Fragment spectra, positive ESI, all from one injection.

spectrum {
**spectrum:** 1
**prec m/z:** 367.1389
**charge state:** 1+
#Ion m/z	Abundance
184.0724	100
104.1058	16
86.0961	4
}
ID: Composition C10H29N2O8P2+; not identified further. Another ion of the same compound would help confirm this. (p = 0.98). Retention 8.2 min.
Assigned peaks: 184.0724 = C5H15NO4P+; 104.1058 = C5H14NO+

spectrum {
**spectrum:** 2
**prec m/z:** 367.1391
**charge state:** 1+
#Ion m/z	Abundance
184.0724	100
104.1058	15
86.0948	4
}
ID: Composition C10H29N2O8P2+; not identified further. Another ion of the same compound would help confirm this. (p = 0.98). Retention 8.2 min.
Assigned peaks: 184.0724 = C5H15NO4P+; 104.1058 = C5H14NO+

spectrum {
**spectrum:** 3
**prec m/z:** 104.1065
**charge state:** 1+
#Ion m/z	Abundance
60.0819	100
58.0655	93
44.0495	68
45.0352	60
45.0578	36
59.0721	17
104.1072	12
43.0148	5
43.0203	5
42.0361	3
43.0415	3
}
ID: [M]+, C5H14NO, C[N+](C)(C)CCO, Choline [level 2] May be an in-source fragment of scan 1. Retention 8.2 min.
Assigned peaks: 104.1072 = precursor; 60.0819 = C3H10N+ protonated trimethylamine; 58.0655 = C3H8N+ dimethyliminium; 44.0495 = C2H6N+ loss of C3H8O

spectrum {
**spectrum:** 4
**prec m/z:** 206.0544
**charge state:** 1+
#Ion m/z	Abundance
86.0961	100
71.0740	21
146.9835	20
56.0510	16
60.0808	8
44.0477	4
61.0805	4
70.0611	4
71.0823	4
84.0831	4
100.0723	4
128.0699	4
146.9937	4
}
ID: Composition C5H14NNaO4P+; not identified further. Another ion of the same compound would help confirm this. (p = 0.98). Retention 8.2 min.
Assigned peaks: 86.0961 = C5H12N+; 60.0808 = C3H10N+

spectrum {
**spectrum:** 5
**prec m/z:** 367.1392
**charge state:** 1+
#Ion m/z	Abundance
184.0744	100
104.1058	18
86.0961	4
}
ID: Composition C10H29N2O8P2+; not identified further. Another ion of the same compound would help confirm this. (p = 0.98). Retention 8.3 min.
Assigned peaks: 184.0744 = C5H15NO4P+; 104.1058 = C5H14NO+; 86.0961 = C5H12N+

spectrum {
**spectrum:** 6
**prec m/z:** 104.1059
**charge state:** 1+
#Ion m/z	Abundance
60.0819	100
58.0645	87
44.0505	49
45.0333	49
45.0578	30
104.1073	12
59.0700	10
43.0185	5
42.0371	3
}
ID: Putatively Choline (C5H14NO, [M]+): C[N+](C)(C)CCO Possibly an in-source product of scan 5. Retention 8.3 min.
Assigned peaks: 104.1073 = precursor; 60.0819 = C3H10N+ protonated trimethylamine; 58.0645 = C3H8N+ dimethyliminium; 45.0333 = C2H5O+ loss of C3H9N; 44.0505 = C2H6N+ loss of C3H8O; 43.0185 = C2H3O+ loss of C3H11N

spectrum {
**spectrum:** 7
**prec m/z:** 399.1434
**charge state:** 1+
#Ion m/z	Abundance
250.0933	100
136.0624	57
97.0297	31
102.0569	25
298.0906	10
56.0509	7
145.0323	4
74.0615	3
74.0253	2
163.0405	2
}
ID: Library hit: S-adenosyl-L-methionine; C15H22N6O5S; [M+H]+; C[S+](CCC(N)C(=O)[O-])CC1OC(n2cnc3c(N)ncnc32)C(O)C1O. Retention 8.4 min.
Assigned peaks: 298.0906 = C14H12N5O3+; 250.0933 = C10H12N5O3+; 145.0323 = C6H9O2S+; 136.0624 = C5H6N5+ protonated adenine; 97.0297 = C5H5O2+; 56.0509 = C3H6N+

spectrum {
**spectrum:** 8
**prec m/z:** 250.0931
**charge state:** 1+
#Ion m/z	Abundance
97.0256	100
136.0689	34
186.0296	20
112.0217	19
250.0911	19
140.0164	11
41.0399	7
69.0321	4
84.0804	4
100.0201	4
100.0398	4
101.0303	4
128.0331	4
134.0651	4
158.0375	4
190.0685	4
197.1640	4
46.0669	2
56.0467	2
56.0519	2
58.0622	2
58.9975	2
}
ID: Composition C10H12N5O3+; not identified further. May be an in-source fragment. (p = 0.98). Retention 8.5 min.
Assigned peaks: 250.0911 = precursor; 128.0331 = C5H6NO3+; 100.0398 = C4H6NO2+; 41.0399 = C3H5+

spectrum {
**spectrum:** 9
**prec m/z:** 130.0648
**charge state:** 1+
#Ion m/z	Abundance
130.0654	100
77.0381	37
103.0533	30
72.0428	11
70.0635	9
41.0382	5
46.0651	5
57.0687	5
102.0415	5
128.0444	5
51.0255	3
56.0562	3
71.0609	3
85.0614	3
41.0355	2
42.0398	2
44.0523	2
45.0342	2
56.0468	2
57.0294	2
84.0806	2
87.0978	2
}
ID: Composition C9H8N+; not identified further. (p = 1.00). Retention 10.3 min.
Assigned peaks: 130.0654 = precursor; 103.0533 = C8H7+ loss of HCN; 77.0381 = C6H5+ loss of C3H3N; 41.0382 = C3H5+ loss of C6H3N

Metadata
Organism or sample type: Homo sapiens
Mass spectrometer: ABI Sciex 6600 TripleTOF
Strain: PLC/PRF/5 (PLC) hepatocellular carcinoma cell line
Genotype: circLARP2 knockout
Material: Cultured cells
Run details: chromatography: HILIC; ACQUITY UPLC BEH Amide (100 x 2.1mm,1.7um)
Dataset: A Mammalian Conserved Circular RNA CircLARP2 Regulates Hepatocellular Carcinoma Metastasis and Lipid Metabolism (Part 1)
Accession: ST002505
